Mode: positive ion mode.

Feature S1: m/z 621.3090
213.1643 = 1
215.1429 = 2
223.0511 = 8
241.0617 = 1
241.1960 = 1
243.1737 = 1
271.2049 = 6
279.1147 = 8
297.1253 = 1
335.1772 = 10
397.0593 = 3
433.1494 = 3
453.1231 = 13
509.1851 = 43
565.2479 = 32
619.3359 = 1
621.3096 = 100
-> Ion C33H51O7P2+, likely [M+H]+ of C33H50O7P2; structure open. Confidence 0.94. tR 280 s.
Chance of each structure for C33H50O7P2 [M+H]+: CC(C)(C)c1ccc(OP2OCC3(CO2)COP(=O)(Oc2ccc(C(C)(C)C)cc2C(C)(C)C)OC3)c(C(C)(C)C)c1: 30%; CC(C)(C)c1ccc(OP2(=O)OCC3(CO2)COP(=O)(c2ccc(C(C)(C)C)cc2C(C)(C)C)OC3)c(C(C)(C)C)c1 (in silico): 4%; other: 66%
Annotated peaks: 215.1429: C15H19O+; 223.0511: C11H12O3P+; 271.2049: C19H27O+; 279.1147: C15H20O3P+; 335.1772: C19H28O3P+; 397.0593: C17H19O7P2+; 453.1231: C21H27O7P2+; 509.1851: C25H35O7P2+; 565.2479: C29H43O7P2+ (loss of C4H8); 621.3096: precursor

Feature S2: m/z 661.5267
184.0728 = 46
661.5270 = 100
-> Ion C36H74N2O6P+, likely [M+H]+ of C36H73N2O6P; structure open. Confidence 0.99. tR 282 s.
Annotated peaks: 184.0728: C5H15NO4P+; 661.5270: precursor

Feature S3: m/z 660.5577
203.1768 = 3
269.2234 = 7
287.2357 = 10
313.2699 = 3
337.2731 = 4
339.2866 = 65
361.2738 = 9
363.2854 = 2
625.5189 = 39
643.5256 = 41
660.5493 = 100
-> Level 3: DG 18:1_20:4 | C41H70O5 | [M+NH4]+. Chain lengths come from the fragments; sn-positions and double-bond positions are open. tR 458 s.
Annotated peaks: 287.2357: C20H31O+; 337.2731: C21H37O3+; 361.2738: C23H37O3+; 625.5189: C41H69O4+ (loss of H2O + NH3); 643.5256: C41H71O5+ (loss of NH3); 660.5493: precursor

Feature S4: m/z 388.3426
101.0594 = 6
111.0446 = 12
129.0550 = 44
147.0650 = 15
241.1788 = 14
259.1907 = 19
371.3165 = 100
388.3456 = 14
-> Ion formula C22H46NO4+; adduct and structure open. Confidence 1.00. tR 254 s.
Annotated peaks: 101.0594: C5H9O2+; 111.0446: C6H7O2+; 129.0550: C6H9O3+; 147.0650: C6H11O4+; 259.1907: C14H27O4+; 371.3165: C22H43O4+ (loss of NH3); 388.3456: precursor

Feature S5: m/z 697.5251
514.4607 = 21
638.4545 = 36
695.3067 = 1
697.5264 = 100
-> [M+Na]+ of SM 32:1;O2, C37H75N2O6P. Confidence 0.96. tR 303 s.
Annotated peaks: 638.4545: C34H66NNaO6P+ (loss of C3H9N); 697.5264: precursor

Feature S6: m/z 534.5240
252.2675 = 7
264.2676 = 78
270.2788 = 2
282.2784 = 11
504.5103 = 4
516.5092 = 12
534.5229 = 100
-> Ion formula C35H68NO2+; adduct and structure open. Confidence 1.00. tR 427 s.
Annotated peaks: 252.2675: C17H34N+; 264.2676: C18H34N+; 282.2784: C18H36NO+; 534.5229: precursor

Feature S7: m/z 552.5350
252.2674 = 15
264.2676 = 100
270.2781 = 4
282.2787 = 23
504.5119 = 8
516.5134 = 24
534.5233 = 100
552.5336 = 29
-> Head-group and chain ions give ceramide: Cer 18:1;O2/17:0, C35H69NO3, [M+H]+. Double-bond positions are not determined. tR 427 s.
Annotated peaks: 252.2674: C17H34N+; 264.2676: C18H34N+; 282.2787: C18H36NO+; 504.5119: C34H66NO+ (loss of CH4O2); 516.5134: C35H66NO+ (loss of 2 H2O); 534.5233: C35H68NO2+ (loss of H2O); 552.5336: precursor

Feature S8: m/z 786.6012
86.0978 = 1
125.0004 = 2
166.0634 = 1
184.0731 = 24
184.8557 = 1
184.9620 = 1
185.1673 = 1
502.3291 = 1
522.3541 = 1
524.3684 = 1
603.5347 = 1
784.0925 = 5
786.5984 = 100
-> PC 36:2, C44H84NO8P, [M+H]+; phosphatidylcholine by its class-specific fragments. Sum composition; the individual chains are not resolved. tR 405 s.
Annotated peaks: 125.0004: C2H6O4P+; 184.0731: C5H15NO4P+; 524.3684: C26H55NO7P+; 786.5984: precursor

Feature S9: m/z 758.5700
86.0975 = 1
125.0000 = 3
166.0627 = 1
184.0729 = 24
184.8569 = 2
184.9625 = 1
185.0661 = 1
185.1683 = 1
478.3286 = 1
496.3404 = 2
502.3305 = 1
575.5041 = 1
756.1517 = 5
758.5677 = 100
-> Lipid: PC 34:2 (C42H80NO8P, [M+H]+). Only the total of carbons and double bonds is known. tR 369 s.
Annotated peaks: 125.0000: C2H6O4P+; 184.0729: C5H15NO4P+; 496.3404: C24H51NO7P+; 758.5677: precursor

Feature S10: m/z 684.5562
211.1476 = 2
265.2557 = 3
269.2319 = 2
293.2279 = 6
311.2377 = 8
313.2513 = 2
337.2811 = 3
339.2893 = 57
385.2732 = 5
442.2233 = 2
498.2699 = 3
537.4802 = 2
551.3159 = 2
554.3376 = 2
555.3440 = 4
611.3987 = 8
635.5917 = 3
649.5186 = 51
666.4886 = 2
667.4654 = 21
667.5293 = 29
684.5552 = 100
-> Level 3: DG 18:1_22:6 | C43H70O5 | [M+NH4]+. tR 453 s.
Annotated peaks: 293.2279: C22H29+; 311.2377: C22H31O+; 339.2893: C21H39O3+; 385.2732: C25H37O3+; 649.5186: C43H69O4+ (loss of H2O + NH3); 667.5293: C43H71O5+ (loss of NH3); 684.5552: precursor

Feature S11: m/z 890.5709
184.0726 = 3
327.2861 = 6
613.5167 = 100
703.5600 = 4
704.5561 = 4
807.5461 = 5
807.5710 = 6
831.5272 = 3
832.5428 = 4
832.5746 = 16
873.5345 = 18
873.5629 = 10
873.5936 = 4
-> [M+NH4]+ of PI 37:4, C46H81O13P (rule-based lipid annotation). Sum composition; the individual chains are not resolved. tR 347 s.
Annotated peaks: 613.5167: C40H69O4+; 807.5710: C43H84O11P+ (loss of C3HNO2)

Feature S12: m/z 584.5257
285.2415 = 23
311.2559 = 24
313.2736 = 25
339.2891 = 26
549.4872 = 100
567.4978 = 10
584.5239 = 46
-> diacylglycerol; DG 32:1; C35H66O5; [M+NH4]+. tR 447 s.
Annotated peaks: 285.2415: C17H33O3+; 313.2736: C19H37O3+; 339.2891: C21H39O3+; 549.4872: C35H65O4+ (loss of H2O + NH3); 567.4978: C35H67O5+ (loss of NH3); 584.5239: precursor

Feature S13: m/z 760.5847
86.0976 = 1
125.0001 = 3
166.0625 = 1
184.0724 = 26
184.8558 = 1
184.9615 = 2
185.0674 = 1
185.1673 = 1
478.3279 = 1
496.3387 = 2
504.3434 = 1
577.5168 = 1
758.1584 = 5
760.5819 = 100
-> phosphatidylcholine; PC 34:1; C42H82NO8P; [M+H]+. tR 394 s.
Annotated peaks: 125.0001: C2H6O4P+; 184.0724: C5H15NO4P+; 496.3387: C24H51NO7P+; 760.5819: precursor

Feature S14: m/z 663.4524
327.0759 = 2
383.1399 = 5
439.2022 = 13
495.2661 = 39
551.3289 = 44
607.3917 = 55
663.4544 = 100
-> Tris(2,4-di-tert-butylphenyl)phosphate, C42H63O4P, [M+H]+, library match (level 2). SMILES CC(C)(C)c1ccc(OP(=O)(Oc2ccc(C(C)(C)C)cc2C(C)(C)C)Oc2ccc(C(C)(C)C)cc2C(C)(C)C)c(C(C)(C)C)c1. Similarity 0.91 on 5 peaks. tR 453 s.
Annotated peaks: 383.1399: C22H24O4P+; 439.2022: C26H32O4P+; 495.2661: C30H40O4P+; 551.3289: C34H48O4P+; 607.3917: C38H56O4P+ (loss of C4H8); 663.4544: precursor

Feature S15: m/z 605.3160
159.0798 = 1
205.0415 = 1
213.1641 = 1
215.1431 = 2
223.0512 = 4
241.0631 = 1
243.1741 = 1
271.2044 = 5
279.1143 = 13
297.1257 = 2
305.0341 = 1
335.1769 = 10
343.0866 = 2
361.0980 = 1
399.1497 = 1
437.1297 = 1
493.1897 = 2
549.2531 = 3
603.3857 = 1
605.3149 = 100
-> [M+H]+, C33H50O6P2, CC(C)(C)c1ccc(OP2OCC3(CO2)COP(Oc2ccc(C(C)(C)C)cc2C(C)(C)C)OC3)c(C(C)(C)C)c1, Bis (2,4-di-tert-butylphenyl) pentaerythritol diphosphite [level 2] Stereochemistry is not determined. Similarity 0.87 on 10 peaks. tR 437 s.
Annotated peaks: 159.0798: C11H11O+; 213.1641: C16H21+; 215.1431: C15H19O+; 223.0512: C11H12O3P+; 243.1741: C17H23O+; 271.2044: C19H27O+; 279.1143: C15H20O3P+; 335.1769: C19H28O3P+; 605.3149: precursor

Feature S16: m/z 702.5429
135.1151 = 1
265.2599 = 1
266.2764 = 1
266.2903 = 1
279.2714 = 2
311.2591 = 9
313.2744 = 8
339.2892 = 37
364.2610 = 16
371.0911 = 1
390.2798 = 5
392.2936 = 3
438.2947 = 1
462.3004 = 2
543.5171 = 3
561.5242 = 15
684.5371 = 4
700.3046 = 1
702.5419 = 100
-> Ion C39H77NO7P+, likely [M+H]+ of C39H76NO7P; structure open. Likely class: Glycerophospholipids. Confidence 0.99. tR 430 s.
Annotated peaks: 311.2591: C19H35O3+; 313.2744: C19H37O3+; 339.2892: C21H39O3+; 364.2610: C18H39NO4P+; 392.2936: C20H43NO4P+; 462.3004: C23H45NO6P+; 543.5171: C37H67O2+; 561.5242: C37H69O3+; 684.5371: C39H75NO6P+ (loss of H2O); 702.5419: precursor

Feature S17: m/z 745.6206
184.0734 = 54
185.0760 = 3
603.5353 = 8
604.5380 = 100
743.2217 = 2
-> Level 3: SM 37:1;O2 | C42H85N2O6P | [M+H]+. tR 412 s.
Annotated peaks: 184.0734: C5H15NO4P+

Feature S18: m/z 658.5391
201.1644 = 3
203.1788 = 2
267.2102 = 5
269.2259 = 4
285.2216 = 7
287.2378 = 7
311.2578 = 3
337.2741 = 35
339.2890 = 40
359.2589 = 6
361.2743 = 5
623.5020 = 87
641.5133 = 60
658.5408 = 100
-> [M+NH4]+ of DG 38:6, C41H68O5 (rule-based lipid annotation). Only the total of carbons and double bonds is known. tR 440 s.
Annotated peaks: 267.2102: C20H27+; 269.2259: C20H29+; 285.2216: C20H29O+; 287.2378: C20H31O+; 337.2741: C21H37O3+; 339.2890: C21H39O3+; 359.2589: C23H35O3+; 361.2743: C23H37O3+; 623.5020: C41H67O4+ (loss of H2O + NH3); 641.5133: C41H69O5+ (loss of NH3); 658.5408: precursor

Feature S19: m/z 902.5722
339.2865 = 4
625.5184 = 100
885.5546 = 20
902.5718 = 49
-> Ion C47H85NO13P+, likely [M+NH4]+ of C47H81O13P; structure open. Confidence 1.00. tR 332 s.

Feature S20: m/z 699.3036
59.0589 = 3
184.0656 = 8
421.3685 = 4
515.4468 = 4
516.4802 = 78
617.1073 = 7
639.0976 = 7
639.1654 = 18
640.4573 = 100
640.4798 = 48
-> No confident match or formula. tR 318 s.

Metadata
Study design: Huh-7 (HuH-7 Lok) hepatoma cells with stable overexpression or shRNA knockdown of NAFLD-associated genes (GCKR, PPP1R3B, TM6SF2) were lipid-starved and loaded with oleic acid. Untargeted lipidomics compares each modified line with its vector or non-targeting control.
Run details: method: positive mode QTOF lipidomics; run type: pooled QC
Study: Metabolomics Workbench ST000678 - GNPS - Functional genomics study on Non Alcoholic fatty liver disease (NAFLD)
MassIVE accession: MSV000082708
